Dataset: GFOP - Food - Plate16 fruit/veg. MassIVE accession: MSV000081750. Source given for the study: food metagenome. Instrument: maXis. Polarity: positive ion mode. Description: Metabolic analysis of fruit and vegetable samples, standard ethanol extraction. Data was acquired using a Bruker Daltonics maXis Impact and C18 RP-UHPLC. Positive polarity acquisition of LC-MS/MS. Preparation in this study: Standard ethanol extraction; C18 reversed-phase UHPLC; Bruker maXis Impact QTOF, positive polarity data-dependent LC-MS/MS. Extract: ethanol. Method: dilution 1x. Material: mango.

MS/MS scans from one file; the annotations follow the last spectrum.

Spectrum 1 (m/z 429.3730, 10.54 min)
165.0900 100 C10H13O2+
177.0909 23 C11H13O2+
191.1056 19 C12H15O2+
205.1229 18 C13H17O2+
429.3729 18 precursor
149.0948 17
163.1116 16 C11H15O+
219.1382 13 C14H19O2+
166.0933 11
233.1518 7
201.1307 6
137.0942 6
175.1115 5 C12H15O+
135.0797 5 C9H11O+
187.1128 5
192.1061 4
95.0860 4 C7H11+
247.1686 4
411.3624 3
109.1015 3
289.2155 3
159.1157 3
177.1283 3
303.2341 3
179.1084 3
139.0734 3
345.2788 3
331.2581 2
Spectrum 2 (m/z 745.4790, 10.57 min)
148.9968 100 C2H7NaO4P+
745.4781 97 precursor
619.4696 97
620.4724 41
597.4869 32
598.4917 18
599.4933 12
465.2379 11
184.0716 9
467.2515 9 C23H41NaO6P+
621.4786 7
167.0072 6 C2H9NaO5P+
637.4871 4
135.1173 4
95.0852 4
601.5157 4
468.2550 3
485.2650 3
263.2370 3
121.1003 3
150.0011 3
203.1428 2
466.2441 2
109.1007 2
600.5029 2
602.5157 2
137.1320 2
638.4927 2
Spectrum 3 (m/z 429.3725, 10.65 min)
165.0908 100 C10H13O2+
177.0912 18 C11H13O2+
205.1221 17 C13H17O2+
191.1069 17 C12H15O2+
163.1108 16 C11H15O+
429.3730 15 precursor
149.0965 12 C10H13O+
166.0953 11
219.1382 10 C14H19O2+
175.1113 9 C12H15O+
233.1534 5 C15H21O2+
201.1279 5 C14H17O+
135.0803 4 C9H11O+
137.0965 4 C9H13O+
173.1326 4 C13H17+
187.1110 4 C13H15O+
177.1277 4
192.1111 4
151.0754 3
247.1698 3
303.2302 3
163.0769 3
173.0965 3
289.2177 3
109.0995 2
275.1980 2
187.1484 2
178.0942 2
Spectrum 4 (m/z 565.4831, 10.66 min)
311.2574 100 C19H35O3+
312.2617 23
547.4730 20 C35H63O4+
135.1167 9 C10H15+
237.2201 9 C16H29O+
548.4760 9
219.2103 6 C16H27+
565.4836 6 precursor
95.0861 4 C7H11+
121.1010 4 C9H13+
149.1321 4
313.2671 4
109.1009 3
97.1012 3
123.1156 3
137.1329 3
238.2251 2
163.1460 2
139.1113 2
473.4380 2
107.0851 2
83.0862 2
81.0714 2
549.4810 2
282.2773 2
93.0706 1
111.0812 1
310.3080 1
Spectrum 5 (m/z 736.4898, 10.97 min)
164.0071 100 C6H5NaO4+•
736.4873 92 precursor
599.5035 85
203.1429 79 C14H19O+
595.4695 79
597.4861 76
573.4865 74
596.4744 56 C33H68NNaO4P+
693.4488 55 C37H67NaO8P+
120.9665 45
574.4910 32
598.4861 28
422.2804 23
580.3751 23
163.1111 23 C11H15O+
410.2830 22 C23H41NO3P+
694.4510 19
600.5120 17 C35H71NO4P+
291.1939 17
121.0999 17
660.4445 16
171.1162 14 C13H15+
119.0828 13
613.4825 12
306.2756 11 C18H37NNaO+
437.2034 11
314.2742 11
263.2380 10 C18H31O+
Spectrum 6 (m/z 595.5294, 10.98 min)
339.2892 100 C21H39O3+
313.2736 93 C19H37O3+
577.5197 26 C37H69O4+
314.2764 24
340.2919 23
578.5248 15
265.2518 12 C18H33O+
109.1015 8 C8H13+
135.1174 7 C10H15+
239.2343 7
247.2435 6
257.2487 6
95.0859 5 C7H11+
81.0712 5
149.1334 4
121.1017 4
315.2769 3
579.5259 3
266.2586 3
595.5306 3 precursor
111.1175 3
123.1195 3
97.1022 3
83.0858 3
341.2916 2
153.1261 2
275.2528 2
85.0998 2
Spectrum 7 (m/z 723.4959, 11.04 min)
597.4865 100
598.4946 51 C39H66O4+•
184.0725 12 C9H12O4+•
635.4601 11
337.2697 9
599.4899 8
636.4587 8
183.0399 7
109.1016 6 C8H13+
121.1000 6
721.4828 6
335.2563 5 C21H35O3+
721.5205 5
263.2364 5 C18H31O+
175.1476 5 C13H19+
177.1611 4
135.1182 4
163.1124 4
317.2484 4
119.0828 4
261.2267 3
203.1432 3
95.0868 3
123.1160 3
93.0706 3
105.0692 3
133.1011 3
720.5473 3
Spectrum 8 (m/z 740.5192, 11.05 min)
597.4864 100
203.1418 79 C14H19O+
599.5008 58 C39H67O4+
148.9982 38
619.4708 37 C34H68O7P+
598.4881 33
600.5066 29
163.1102 26
291.1925 22
410.2804 21 C23H41NO3P+
596.4708 21
737.4993 19
164.0066 16
422.2862 14
133.1016 12 C10H13+
109.1013 12 C8H13+
660.4357 11 C38H63NO6P+
567.3810 11 C32H56O6P+
635.4521 10
204.1473 9
135.1182 9
189.1254 9
357.2417 9 C23H33O3+
661.4363 9
145.1021 9
175.1129 8
263.2391 8
149.1309 8
Spectrum 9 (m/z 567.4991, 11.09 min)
313.2735 100 C19H37O3+
311.2573 90 C19H35O3+
549.4868 25 C35H65O4+
314.2773 23
312.2614 14
550.4932 13
239.2364 12 C16H31O+
219.2139 12
237.2206 11 C16H29O+
257.2472 9 C16H33O2+
282.2789 8
95.0860 8 C7H11+
135.1185 8
121.1012 6 C9H13+
109.1020 6 C8H13+
310.3125 5
149.1320 5 C11H17+
123.1154 5
275.2603 4
137.1316 3
315.2767 3
85.1013 3
163.1499 3
299.3035 3
97.1015 2
551.4998 2
175.1486 2
313.2043 2
Spectrum 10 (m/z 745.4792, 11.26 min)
148.9968 100 C2H7NaO4P+
745.4793 97 precursor
619.4704 86
597.4885 36 C39H65O4+
620.4736 35
598.4924 16
621.4785 16
467.2509 15 C23H41NaO6P+
167.0075 15 C2H9NaO5P+
599.4997 10
465.2390 8
135.1153 6
601.4990 5
600.5091 5
261.2215 5 C18H29O+
485.2646 4
637.4657 4
468.2588 4
109.1032 4
743.5472 4
147.1172 4
95.0848 4
743.4780 3
466.2423 3
190.0286 3
123.1160 3
Spectrum 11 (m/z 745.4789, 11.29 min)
148.9970 100 C2H7NaO4P+
745.4773 66 precursor
619.4716 50
620.4733 32
599.5025 29
621.4830 29 C39H66NaO4+
597.4902 21 C39H65O4+
600.5063 12
598.4919 10
622.4921 10
467.2533 10
465.2345 7
167.0067 6
601.5097 5
637.4781 5 C39H66NaO5+
263.2374 4
121.1018 3
123.1144 3
149.9987 3
107.0873 3
485.2642 3
623.4927 3
468.2556 2
133.1014 2
137.1324 2
466.2366 2
183.0424 2
95.0871 2
Spectrum 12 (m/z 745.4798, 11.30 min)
148.9971 100 C2H7NaO4P+
621.4864 42 C39H66NaO4+
745.4788 36 precursor
619.4694 32
599.5038 31 C39H67O4+
622.4897 15
600.5061 14
620.4713 13
597.4860 13
467.2518 11 C23H41NaO6P+
598.4902 6
167.0066 6
601.5115 5
465.2377 4
121.0989 4
337.2758 4
263.2390 4
639.5019 3
95.0845 3
743.4655 3
621.4065 3
135.1165 3
183.0412 3
109.1000 2
468.2570 2
151.1476 2
217.1243 2
151.0015 2
Spectrum 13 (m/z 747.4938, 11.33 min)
148.9971 100 C2H7NaO4P+
747.4942 72 precursor
621.4850 58
622.4875 27
599.5044 23 C39H67O4+
745.4797 21
619.4706 20
467.2510 16 C23H41NaO6P+
600.5087 12
597.4895 9 C39H65O4+
167.0081 7 C2H9NaO5P+
620.4719 7
263.2393 5
623.4945 5
601.5097 5
598.4923 5
468.2587 4
485.2678 4 C25H42O7P+
135.1166 3
95.0853 3
137.1319 3
639.4976 3
109.0994 3
465.2433 2
245.2278 2
123.1168 2
150.0016 2
193.1590 2
Spectrum 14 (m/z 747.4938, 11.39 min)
148.9971 100 C2H7NaO4P+
747.4940 85 precursor
621.4861 67
599.5028 29
622.4886 29
467.2526 16
600.5066 13
167.0078 8 C2H9NaO5P+
623.4914 8
263.2363 7 C18H31O+
601.5089 6
619.4704 5
745.4815 5
468.2555 5
485.2630 3
639.4984 3
95.0853 2
150.0003 2
123.1158 2
620.4763 2
597.4911 2
640.5015 2
81.0726 2
121.1001 1
137.1321 1
109.0991 1
245.2262 1
135.1161 1
Spectrum 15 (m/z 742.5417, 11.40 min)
599.5032 100 C39H67O4+
148.9968 65
621.4860 62 C34H70O7P+
600.5051 40
467.2520 12
263.2375 9 C18H31O+
601.5109 8
167.0079 7
597.4854 6
619.4656 6 C34H68O7P+
337.2711 6
622.4921 5
183.0412 5 C5H12O5P+
639.4908 4
485.2576 3
161.1314 3
468.2494 3
109.1005 3
620.4733 3
121.1011 2
95.0889 2
151.1491 2
133.0997 2
598.4908 2
245.2248 2
123.1164 2
175.1496 2
264.2391 2
Spectrum 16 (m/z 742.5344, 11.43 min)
599.5049 100 C39H67O4+
621.4854 69 C34H70O7P+
148.9975 66
600.5066 40
467.2519 15
263.2372 9 C18H31O+
622.4886 8
601.5104 7
337.2724 6 C21H37O3+
167.0082 6
123.1166 6 C9H15+
597.4877 4
485.2718 4
619.4659 4
183.0417 4
95.0864 3
93.0698 3
135.1143 3
245.2249 3
639.4901 3
109.1022 2
133.0993 2
175.1472 2
161.1317 2
149.1324 2
147.1160 2
137.1317 2
598.4951 2
Spectrum 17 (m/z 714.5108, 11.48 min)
573.4886 100 C37H65O4+
574.4909 52
711.4221 14
575.4908 13
304.2622 8 C20H34NO+
239.2368 6 C16H31O+
121.1018 6 C9H13+
712.4237 6
587.4698 4
588.4743 4
Spectrum 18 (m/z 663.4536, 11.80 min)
495.2659 100 C30H40O4P+
551.3291 76 C34H48O4P+
607.3913 45 C38H56O4P+
496.2690 34
552.3315 30
439.2036 28 C26H32O4P+
663.4543 21 precursor
608.3945 16
440.2089 8
497.2726 7
383.1406 6 C22H24O4P+
553.3358 5
609.3983 3
441.2087 1
307.1095 1
363.1735 1
327.0750 1
Spectrum 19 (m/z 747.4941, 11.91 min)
148.9969 100 C2H7NaO4P+
747.4929 80 precursor
621.4856 66
599.5043 29 C39H67O4+
622.4896 28
467.2518 17 C23H41NaO6P+
600.5068 15
167.0073 9 C2H9NaO5P+
468.2529 6
601.5131 5
623.4956 5
263.2328 5
485.2679 4 C25H42O7P+
639.5027 4
95.0854 4
123.1145 3
137.1294 2
109.1015 2
149.9999 2
745.4819 2
619.4669 2
620.4708 2
337.2757 2
640.4931 1
439.2213 1
745.5981 1
107.0858 1
150.9982 1
Spectrum 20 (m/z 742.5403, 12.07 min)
599.5041 100 C39H67O4+
148.9972 75
621.4869 66
600.5070 32
263.2363 13 C18H31O+
467.2527 12
622.4889 11
337.2733 8 C21H37O3+
601.5108 7
599.4447 7 C34H64O6P+
167.0095 6 C4H8O5P+
485.2638 5 C25H42O7P+
183.0405 4 C5H12O5P+
655.4957 4
619.4693 4
639.4878 4
135.1139 4
597.4835 3
81.0705 3
148.9703 3
123.1155 3
109.1003 3
95.0861 3
149.1327 3
107.0852 2
245.2258 2
133.1009 2
83.0874 2
Spectrum 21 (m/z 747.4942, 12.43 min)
148.9969 100 C2H7NaO4P+
747.4932 92 precursor
621.4855 69
622.4893 34
599.5027 27
600.5081 16
467.2543 14
167.0077 10 C2H9NaO5P+
623.4917 7
601.5113 6
263.2371 5 C18H31O+
485.2682 5 C25H42O7P+
468.2579 5
744.4611 4
639.4986 3
745.4763 3
149.9992 2
95.0871 2
245.2208 2
109.1002 2
123.1184 2
640.5005 2
135.1161 2
163.1478 1
264.2428 1
624.4901 1
147.1163 1
133.1019 1
Spectrum 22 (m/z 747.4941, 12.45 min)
148.9966 100 C2H7NaO4P+
747.4942 90 precursor
621.4855 73
622.4883 35
599.5027 29
467.2546 21
600.5103 13
167.0067 7
623.4929 6
601.5118 5
639.4979 5
263.2361 5 C18H31O+
744.4683 4
468.2542 4
745.4792 3
95.0852 3
150.0009 2
485.2596 2
620.4750 2
745.5695 2
81.0714 2
137.1344 2
175.1484 2
161.1318 2
619.4717 2
109.1016 2
123.1185 1
624.4838 1
Spectrum 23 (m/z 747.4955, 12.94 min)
148.9970 100 C2H7NaO4P+
747.4941 81 precursor
621.4859 80
622.4879 33
599.5045 31 C39H67O4+
467.2544 18
600.5092 15
167.0067 9
623.4937 7
263.2377 6 C18H31O+
601.5123 6
468.2572 5
745.4752 5
744.4739 5
745.1729 4
639.5017 4
485.2596 3
123.1180 3
150.0012 3
621.3900 3
744.5868 3
678.6008 3
161.1321 2
95.0868 2
489.3214 2
109.1005 2
744.8333 2
745.8369 2
Spectrum 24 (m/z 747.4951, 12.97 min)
148.9970 100 C2H7NaO4P+
747.4936 78
621.4863 57
622.4894 28
599.5046 27 C39H67O4+
467.2551 13
600.5068 12
167.0073 8 C2H9NaO5P+
623.4909 7
745.1727 5
601.5162 5
639.4968 4
468.2556 4
745.4906 4
263.2377 4
744.4721 4
485.2650 3
744.8463 3
149.9995 2
123.1160 2
745.8410 2
95.0852 2
109.1014 2
81.0709 2
337.2689 2
744.1565 2
640.5059 1
678.6008 1
Spectrum 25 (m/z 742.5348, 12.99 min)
599.5047 100 C39H67O4+
148.9972 98
621.4866 85 C34H70O7P+
600.5078 36
622.4918 15
467.2497 15
263.2339 11
167.0072 10
601.5109 8
639.4959 7
183.0405 6 C5H12O5P+
465.2426 5
123.1182 4
489.3200 4
137.1319 3
245.2284 3
678.6008 3
619.4644 3
150.0054 3
133.1028 3
95.0844 3
109.1026 3
739.4413 2
461.2074 2
485.2667 2
487.2174 2
135.1152 2
153.1223 2

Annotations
1 (429.3730): Composition C29H49O2+; not identified further. Class: Prenol lipids.
2 (745.4790): C41H71NaO8P+; most likely C41H71O8P as [M+Na]+. No structure assigned.
Ranked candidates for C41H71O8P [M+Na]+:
- CCC=CCC=CCC=CCCCCCCCC(=O)OC(COC(=O)CCCCCCCC=CCC=CCCCCC)COP(=O)(O)OCC 0.30
- something else 0.70
3 (429.3725): Composition C29H49O2+; not identified further.
Ranked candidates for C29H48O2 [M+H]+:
- Cc1c(C)c2c(c(C)c1O)CCC(C)(C=CCC(C)CCCC(C)CCCC(C)C)O2 0.26
- something else 0.74
4 (565.4831): C35H65O5+; most likely C35H64O5 as [M+H]+. No structure assigned.
5 (736.4898): C39H72NNaO8P+; most likely C39H72NO8P as [M+Na]+. No structure assigned. Class: Glycerophospholipids.
6 (595.5294): Ion formula probably C37H71O5+.
7 (723.4959): C41H72O8P+; most likely C41H71O8P as [M+H]+. No structure assigned.
Ranked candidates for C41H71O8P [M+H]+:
- CCC=CCC=CCC=CCCCCCCCC(=O)OC(COC(=O)CCCCCCCC=CCC=CCCCCC)COP(=O)(O)OCC 0.30
- something else 0.70
8 (740.5192): Lipid: PE 36:4 (C41H74NO8P, [M+H]+). Only the total of carbons and double bonds is known.
9 (567.4991): C35H67O5+; most likely C35H66O5 as [M+H]+. No structure assigned. Class: Glycerolipids.
10 (745.4792): C41H71NaO8P+; most likely C41H71O8P as [M+Na]+. No structure assigned. Class: Glycerophospholipids.
Ranked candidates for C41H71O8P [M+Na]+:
- CCC=CCC=CCC=CCCCCCCCC(=O)OC(COC(=O)CCCCCCCC=CCC=CCCCCC)COP(=O)(O)OCC 0.30
- something else 0.70
11 (745.4789): C41H71NaO8P+; most likely C41H71O8P as [M+Na]+. No structure assigned. Class: Glycerophospholipids.
Ranked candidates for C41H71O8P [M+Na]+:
- CCC=CCC=CCC=CCCCCCCCC(=O)OC(COC(=O)CCCCCCCC=CCC=CCCCCC)COP(=O)(O)OCC 0.30
- something else 0.70
12 (745.4798): C41H71NaO8P+; most likely C41H71O8P as [M+Na]+. No structure assigned. Class: Glycerophospholipids.
Ranked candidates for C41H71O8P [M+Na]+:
- CCC=CCC=CCC=CCCCCCCCC(=O)OC(COC(=O)CCCCCCCC=CCC=CCCCCC)COP(=O)(O)OCC 0.30
- something else 0.70
13 (747.4938): C41H73NaO8P+; most likely C41H73O8P as [M+Na]+. No structure assigned. Class: Glycerophospholipids.
Ranked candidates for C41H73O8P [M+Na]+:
- CCCCCC=CCC=CCCCCCCCC(=O)OCC(COP(=O)(O)OCC)OC(=O)CCCCCCCC=CCC=CCCCCC 0.30
- CCCC=CCC=CCCCCCCCC(=O)OCC(COP(=O)(O)OCC)OC(=O)CCCCCCCCCC=CCC=CCCCCC 0.07
- CCCCC=CCC=CCCCCCCCC(=O)OCC(COP(=O)(O)OCC)OC(=O)CCCCCCCC=CCC=CCCCCCC 0.03
- something else 0.60
14 (747.4938): C41H73NaO8P+; most likely C41H73O8P as [M+Na]+. No structure assigned. Class: Glycerophospholipids.
Ranked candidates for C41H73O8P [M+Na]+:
- CCCCCC=CCC=CCCCCCCCC(=O)OCC(COP(=O)(O)OCC)OC(=O)CCCCCCCC=CCC=CCCCCC 0.30
- CCCC=CCC=CCCCCCCCC(=O)OCC(COP(=O)(O)OCC)OC(=O)CCCCCCCCCC=CCC=CCCCCC 0.07
- CCCCC=CCC=CCCCCCCCC(=O)OCC(COP(=O)(O)OCC)OC(=O)CCCCCCCC=CCC=CCCCCCC 0.03
- something else 0.60
15 (742.5417): Composition C41H77NO8P+; not identified further.
Ranked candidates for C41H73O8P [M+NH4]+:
- CCCCCC=CCC=CCCCCCCCC(=O)OCC(COP(=O)(O)OCC)OC(=O)CCCCCCCC=CCC=CCCCCC 0.30
- CCCC=CCC=CCCCCCCCC(=O)OCC(COP(=O)(O)OCC)OC(=O)CCCCCCCCCC=CCC=CCCCCC 0.03
- something else 0.67
16 (742.5344): Composition C41H77NO8P+; not identified further.
Ranked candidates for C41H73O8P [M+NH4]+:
- CCCCCC=CCC=CCCCCCCCC(=O)OCC(COP(=O)(O)OCC)OC(=O)CCCCCCCC=CCC=CCCCCC 0.30
- CCCC=CCC=CCCCCCCCC(=O)OCC(COP(=O)(O)OCC)OC(=O)CCCCCCCCCC=CCC=CCCCCC 0.03
- something else 0.67
17 (714.5108): Composition C39H73NO8P+; not identified further.
18 (663.4536): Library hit: Tris(2,4-di-tert-butylphenyl)phosphate; C42H63O4P; [M+H]+; C(C)(C)(C)c1ccc(OP(=O)(Oc2ccc(C(C)(C)C)cc2C(C)(C)C)Oc2ccc(C(C)(C)C)cc2C(C)(C)C)c(C(C)(C)C)c1. (Organic acids and derivatives / Organic phosphoric acids and derivatives)
19 (747.4941): C41H73NaO8P+; most likely C41H73O8P as [M+Na]+. No structure assigned. Class: Glycerophospholipids.
Ranked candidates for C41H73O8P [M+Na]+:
- CCCCCC=CCC=CCCCCCCCC(=O)OCC(COP(=O)(O)OCC)OC(=O)CCCCCCCC=CCC=CCCCCC 0.30
- CCCC=CCC=CCCCCCCCC(=O)OCC(COP(=O)(O)OCC)OC(=O)CCCCCCCCCC=CCC=CCCCCC 0.07
- CCCCC=CCC=CCCCCCCCC(=O)OCC(COP(=O)(O)OCC)OC(=O)CCCCCCCC=CCC=CCCCCCC 0.03
- something else 0.60
20 (742.5403): Composition C41H77NO8P+; not identified further.
21 (747.4942): C41H73NaO8P+; most likely C41H73O8P as [M+Na]+. No structure assigned. Class: Glycerophospholipids.
Ranked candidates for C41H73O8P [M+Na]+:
- CCCCCC=CCC=CCCCCCCCC(=O)OCC(COP(=O)(O)OCC)OC(=O)CCCCCCCC=CCC=CCCCCC 0.30
- CCCC=CCC=CCCCCCCCC(=O)OCC(COP(=O)(O)OCC)OC(=O)CCCCCCCCCC=CCC=CCCCCC 0.07
- CCCCC=CCC=CCCCCCCCC(=O)OCC(COP(=O)(O)OCC)OC(=O)CCCCCCCC=CCC=CCCCCCC 0.03
- something else 0.60
22 (747.4941): C41H73NaO8P+; most likely C41H73O8P as [M+Na]+. No structure assigned. Class: Glycerophospholipids.
Ranked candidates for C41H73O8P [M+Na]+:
- CCCCCC=CCC=CCCCCCCCC(=O)OCC(COP(=O)(O)OCC)OC(=O)CCCCCCCC=CCC=CCCCCC 0.30
- CCCC=CCC=CCCCCCCCC(=O)OCC(COP(=O)(O)OCC)OC(=O)CCCCCCCCCC=CCC=CCCCCC 0.07
- CCCCC=CCC=CCCCCCCCC(=O)OCC(COP(=O)(O)OCC)OC(=O)CCCCCCCC=CCC=CCCCCCC 0.03
- something else 0.60
23 (747.4955): C41H73NaO8P+; most likely C41H73O8P as [M+Na]+. No structure assigned. Class: Glycerophospholipids.
Ranked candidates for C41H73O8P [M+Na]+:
- CCCCCC=CCC=CCCCCCCCC(=O)OCC(COP(=O)(O)OCC)OC(=O)CCCCCCCC=CCC=CCCCCC 0.30
- CCCC=CCC=CCCCCCCCC(=O)OCC(COP(=O)(O)OCC)OC(=O)CCCCCCCCCC=CCC=CCCCCC 0.07
- CCCCC=CCC=CCCCCCCCC(=O)OCC(COP(=O)(O)OCC)OC(=O)CCCCCCCC=CCC=CCCCCCC 0.03
- something else 0.60
24 (747.4951): C41H73NaO8P+; most likely C41H73O8P as [M+Na]+. No structure assigned. Class: Glycerophospholipids.
Ranked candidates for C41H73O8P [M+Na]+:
- CCCCCC=CCC=CCCCCCCCC(=O)OCC(COP(=O)(O)OCC)OC(=O)CCCCCCCC=CCC=CCCCCC 0.30
- CCCC=CCC=CCCCCCCCC(=O)OCC(COP(=O)(O)OCC)OC(=O)CCCCCCCCCC=CCC=CCCCCC 0.07
- CCCCC=CCC=CCCCCCCCC(=O)OCC(COP(=O)(O)OCC)OC(=O)CCCCCCCC=CCC=CCCCCCC 0.03
- something else 0.60
25 (742.5348): Composition C41H77NO8P+; not identified further.
